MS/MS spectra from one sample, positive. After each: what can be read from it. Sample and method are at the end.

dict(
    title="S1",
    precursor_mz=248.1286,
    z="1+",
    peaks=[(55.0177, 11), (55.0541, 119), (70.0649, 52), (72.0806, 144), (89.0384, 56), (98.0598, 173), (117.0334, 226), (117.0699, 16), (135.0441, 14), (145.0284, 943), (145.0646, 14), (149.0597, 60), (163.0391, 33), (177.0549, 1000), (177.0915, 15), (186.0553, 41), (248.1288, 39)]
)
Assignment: Ion formula C14H18NO3+; adduct and structure open. Eluted at 6.0 min.
Peaks:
- 55.0541 = C4H7+
- 70.0649 = C4H8N+
- 72.0806 = C4H10N+
- 89.0384 = C7H5+
- 98.0598 = C5H8NO+
- 117.0334 = C8H5O+
- 145.0284 = C9H5O2+
- 149.0597 = C9H9O2+ (loss of C5H9NO)
- 177.0549 = C10H9O3+ (loss of C4H9N)
- 186.0553 = C11H8NO2+ (loss of C3H10O)
- 248.1288 = C14H18NO3+ precursor

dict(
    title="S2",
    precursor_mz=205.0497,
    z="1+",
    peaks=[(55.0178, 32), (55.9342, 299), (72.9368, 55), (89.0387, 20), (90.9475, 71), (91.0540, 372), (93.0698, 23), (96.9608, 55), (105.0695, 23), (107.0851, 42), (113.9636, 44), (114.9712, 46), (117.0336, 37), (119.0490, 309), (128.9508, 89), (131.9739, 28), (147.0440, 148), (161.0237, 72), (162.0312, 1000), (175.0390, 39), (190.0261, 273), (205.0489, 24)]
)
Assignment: Ion formula C11H9O4+; adduct and structure open. May be an in-source fragment. Eluted at 6.1 min.
Peaks:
- 91.0540 = C7H7+
- 119.0490 = C8H7O+ (loss of C3H2O3)
- 147.0440 = C9H7O2+ (loss of C2H2O2)
- 161.0237 = C9H5O3+ (loss of C2H4O)
- 162.0312 = C9H6O3+•
- 190.0261 = C10H6O4+•
- 205.0489 = C11H9O4+ precursor

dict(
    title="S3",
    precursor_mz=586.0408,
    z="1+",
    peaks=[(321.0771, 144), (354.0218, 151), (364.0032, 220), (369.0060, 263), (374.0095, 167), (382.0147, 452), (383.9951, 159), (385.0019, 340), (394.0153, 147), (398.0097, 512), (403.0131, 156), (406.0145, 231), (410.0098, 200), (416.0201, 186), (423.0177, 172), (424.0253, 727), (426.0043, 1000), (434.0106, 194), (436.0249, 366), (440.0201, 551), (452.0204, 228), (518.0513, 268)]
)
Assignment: Not annotated. Eluted at 6.2 min.

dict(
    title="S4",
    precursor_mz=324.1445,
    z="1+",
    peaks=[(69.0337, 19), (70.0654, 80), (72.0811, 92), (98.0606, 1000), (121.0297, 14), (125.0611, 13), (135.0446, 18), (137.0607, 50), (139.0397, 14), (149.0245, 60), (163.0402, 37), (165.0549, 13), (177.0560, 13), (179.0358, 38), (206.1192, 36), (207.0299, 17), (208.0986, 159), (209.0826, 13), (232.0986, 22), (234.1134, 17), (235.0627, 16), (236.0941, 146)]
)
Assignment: Ion formula C16H22NO6+; adduct and structure open. Another ion of the same compound would help confirm this. Eluted at 6.2 min.
Peaks:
- 70.0654 = C4H8N+
- 72.0811 = C4H10N+
- 98.0606 = C5H8NO+

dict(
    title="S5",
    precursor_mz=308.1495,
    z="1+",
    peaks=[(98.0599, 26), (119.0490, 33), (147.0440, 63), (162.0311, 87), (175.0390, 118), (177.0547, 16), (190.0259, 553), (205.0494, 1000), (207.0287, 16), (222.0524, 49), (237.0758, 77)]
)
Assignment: Ion formula C16H22NO5+; adduct and structure open. Eluted at 6.2 min.
Peaks:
- 147.0440 = C9H7O2+
- 175.0390 = C10H7O3+
- 190.0259 = C10H6O4+•
- 205.0494 = C11H9O4+
- 237.0758 = C12H13O5+ (loss of C4H9N)

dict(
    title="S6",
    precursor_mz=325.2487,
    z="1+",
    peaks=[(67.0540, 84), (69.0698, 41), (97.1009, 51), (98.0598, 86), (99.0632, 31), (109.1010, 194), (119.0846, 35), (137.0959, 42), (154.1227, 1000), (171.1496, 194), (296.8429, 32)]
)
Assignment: Likely formula C18H32N2O3 ([M+H]+, ion C18H33N2O3+). Eluted at 6.2 min.
Peaks:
- 67.0540 = C5H7+
- 69.0698 = C5H9+
- 97.1009 = C7H13+
- 98.0598 = C5H8NO+
- 109.1010 = C8H13+
- 137.0959 = C9H13O+
- 154.1227 = C9H16NO+
- 171.1496 = C9H19N2O+

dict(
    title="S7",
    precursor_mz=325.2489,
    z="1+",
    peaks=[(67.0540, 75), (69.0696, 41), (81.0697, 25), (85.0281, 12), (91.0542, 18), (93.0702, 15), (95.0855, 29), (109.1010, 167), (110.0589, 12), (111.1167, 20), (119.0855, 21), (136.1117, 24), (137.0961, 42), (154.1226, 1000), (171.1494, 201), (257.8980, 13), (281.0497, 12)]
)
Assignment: Likely formula C18H32N2O3 ([M+H]+, ion C18H33N2O3+). Eluted at 6.0 min.
Peaks:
- 67.0540 = C5H7+
- 69.0696 = C5H9+
- 109.1010 = C8H13+
- 137.0961 = C9H13O+
- 154.1226 = C9H16NO+
- 171.1494 = C9H19N2O+

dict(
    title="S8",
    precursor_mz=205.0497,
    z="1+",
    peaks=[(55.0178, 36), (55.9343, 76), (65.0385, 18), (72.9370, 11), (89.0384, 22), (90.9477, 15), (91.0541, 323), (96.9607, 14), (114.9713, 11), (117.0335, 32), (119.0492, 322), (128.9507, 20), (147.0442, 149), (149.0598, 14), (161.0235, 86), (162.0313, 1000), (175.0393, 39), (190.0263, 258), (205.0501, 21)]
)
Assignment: Ion formula C11H9O4+; adduct and structure open. Eluted at 6.2 min.
Peaks:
- 91.0541 = C7H7+
- 119.0492 = C8H7O+ (loss of C3H2O3)
- 147.0442 = C9H7O2+ (loss of C2H2O2)
- 161.0235 = C9H5O3+ (loss of C2H4O)
- 162.0313 = C9H6O3+•
- 190.0263 = C10H6O4+•
- 205.0501 = C11H9O4+ precursor

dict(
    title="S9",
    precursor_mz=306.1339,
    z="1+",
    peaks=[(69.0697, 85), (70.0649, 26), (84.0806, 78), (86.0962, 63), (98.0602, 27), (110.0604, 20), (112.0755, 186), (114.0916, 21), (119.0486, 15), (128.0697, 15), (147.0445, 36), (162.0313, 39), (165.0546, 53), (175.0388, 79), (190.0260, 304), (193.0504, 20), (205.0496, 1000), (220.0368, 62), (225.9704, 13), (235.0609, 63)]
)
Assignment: Ion formula C16H20NO5+; adduct and structure open. Eluted at 6.2 min.
Peaks:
- 69.0697 = C5H9+
- 84.0806 = C5H10N+
- 86.0962 = C5H12N+
- 112.0755 = C6H10NO+
- 165.0546 = C9H9O3+
- 175.0388 = C10H7O3+
- 190.0260 = C10H6O4+•
- 205.0496 = C11H9O4+
- 235.0609 = C12H11O5+ (loss of C4H9N)

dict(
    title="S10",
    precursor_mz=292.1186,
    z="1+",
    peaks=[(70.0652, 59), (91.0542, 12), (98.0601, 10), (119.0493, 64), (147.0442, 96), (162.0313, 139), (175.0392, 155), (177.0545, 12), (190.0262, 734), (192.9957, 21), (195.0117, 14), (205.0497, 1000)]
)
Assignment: Ion formula C15H18NO5+; adduct and structure open. Eluted at 6.2 min.
Peaks:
- 70.0652 = C4H8N+
- 119.0493 = C8H7O+
- 147.0442 = C9H7O2+
- 162.0313 = C9H6O3+•
- 175.0392 = C10H7O3+
- 190.0262 = C10H6O4+•
- 205.0497 = C11H9O4+ (loss of C4H9NO)

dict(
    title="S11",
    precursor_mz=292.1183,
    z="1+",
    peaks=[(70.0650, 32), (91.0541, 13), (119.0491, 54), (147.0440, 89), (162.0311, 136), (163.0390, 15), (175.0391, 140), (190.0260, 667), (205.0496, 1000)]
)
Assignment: Ion formula C15H18NO5+; adduct and structure open. Eluted at 6.2 min.
Peaks:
- 119.0491 = C8H7O+
- 147.0440 = C9H7O2+
- 162.0311 = C9H6O3+•
- 175.0391 = C10H7O3+
- 190.0260 = C10H6O4+•
- 205.0496 = C11H9O4+ (loss of C4H9NO)

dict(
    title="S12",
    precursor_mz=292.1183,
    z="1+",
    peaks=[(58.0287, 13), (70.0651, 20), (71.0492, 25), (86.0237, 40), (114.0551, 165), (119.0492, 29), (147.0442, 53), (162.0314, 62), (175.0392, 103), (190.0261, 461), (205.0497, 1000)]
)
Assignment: Likely formula C15H17NO5 ([M+H]+, ion C15H18NO5+). Eluted at 6.0 min.
Peaks:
- 114.0551 = C5H8NO2+
- 147.0442 = C9H7O2+
- 175.0392 = C10H7O3+
- 190.0261 = C10H6O4+•
- 205.0497 = C11H9O4+ (loss of C4H9NO)

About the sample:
Sample origin: Piper
Instrument: Orbitrap ID-X
Preparation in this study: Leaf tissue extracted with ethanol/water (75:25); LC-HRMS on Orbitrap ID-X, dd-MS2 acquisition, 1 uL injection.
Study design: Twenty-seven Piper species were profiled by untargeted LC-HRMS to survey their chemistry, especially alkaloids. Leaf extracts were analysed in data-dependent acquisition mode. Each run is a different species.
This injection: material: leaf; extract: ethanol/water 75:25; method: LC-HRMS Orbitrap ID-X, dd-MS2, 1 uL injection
Title: Piper Plants LC-HRMS Screening
